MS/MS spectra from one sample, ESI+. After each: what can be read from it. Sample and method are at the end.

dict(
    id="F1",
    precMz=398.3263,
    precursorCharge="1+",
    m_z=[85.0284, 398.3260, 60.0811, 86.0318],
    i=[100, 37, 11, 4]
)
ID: [M+H]+ of CAR 16:1, C23H43NO4 (rule-based lipid annotation). tR 305 s.
Peak formulas, by exact mass: 398.3260 = C23H44NO4+ (precursor); 85.0284 = C4H5O2+; 60.0811 = C3H10N+

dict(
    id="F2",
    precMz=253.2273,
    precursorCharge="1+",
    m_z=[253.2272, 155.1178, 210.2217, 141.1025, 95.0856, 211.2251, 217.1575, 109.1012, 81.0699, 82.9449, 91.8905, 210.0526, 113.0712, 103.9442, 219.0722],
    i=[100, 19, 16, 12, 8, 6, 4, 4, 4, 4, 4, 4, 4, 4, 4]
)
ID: Composition C15H29N2O+; not identified further. tR 307 s.
Peak formulas, by exact mass: 253.2272 = C15H29N2O+ (precursor); 210.2217 = C14H28N+ (HNCO lost); 155.1178 = C8H15N2O+ (C7H14 lost); 141.1025 = C7H13N2O+ (C8H16 lost); 113.0712 = C5H9N2O+ (C10H20 lost); 109.1012 = C8H13+ (C7H16N2O lost); 95.0856 = C7H11+ (C8H18N2O lost); 81.0699 = C6H9+ (C9H20N2O lost)

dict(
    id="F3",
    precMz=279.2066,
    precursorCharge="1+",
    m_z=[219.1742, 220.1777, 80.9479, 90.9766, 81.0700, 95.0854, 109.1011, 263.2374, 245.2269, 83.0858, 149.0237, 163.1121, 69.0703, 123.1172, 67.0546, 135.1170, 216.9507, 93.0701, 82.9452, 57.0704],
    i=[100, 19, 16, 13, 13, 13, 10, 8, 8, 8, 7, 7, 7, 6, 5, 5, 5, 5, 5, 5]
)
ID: C16H27N2O2+; most likely C16H26N2O2 as [M+H]+. No structure assigned. Class: Benzene and substituted derivatives. tR 312 s.
Candidates for C16H26N2O2 [M+H]+, with the chance of each: (3,5-ditert-butyl-4-hydroxyphenyl)methylurea, CC(C)(C)c1cc(CNC(N)=O)cc(C(C)(C)C)c1O 0.20; CN(Cc1cc(C(C)(C)C)c(O)c(C(C)(C)C)c1)N=O (in silico) 0.05; something else 0.75
Peak formulas, by exact mass: 219.1742 = C15H23O+ (CH4N2O lost); 163.1121 = C11H15O+ (C5H12N2O lost); 135.1170 = C10H15+ (C6H12N2O2 lost); 123.1172 = C9H15+ (C7H12N2O2 lost); 109.1011 = C8H13+ (C8H14N2O2 lost); 95.0854 = C7H11+ (C9H16N2O2 lost); 93.0701 = C7H9+ (C9H18N2O2 lost); 83.0858 = C6H11+ (C10H16N2O2 lost); 81.0700 = C6H9+ (C10H18N2O2 lost); 69.0703 = C5H9+; 67.0546 = C5H7+; 57.0704 = C4H9+

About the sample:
Sample origin: Mus sp.
Acquired on: Q Exactive
Preparation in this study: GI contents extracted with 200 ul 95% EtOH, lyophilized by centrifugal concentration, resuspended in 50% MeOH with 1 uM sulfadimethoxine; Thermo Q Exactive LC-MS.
Material: small intestine lumen contents
Title: Mice GI lumen contents
Tags: Metabolomics, Mice, Mice GI contents
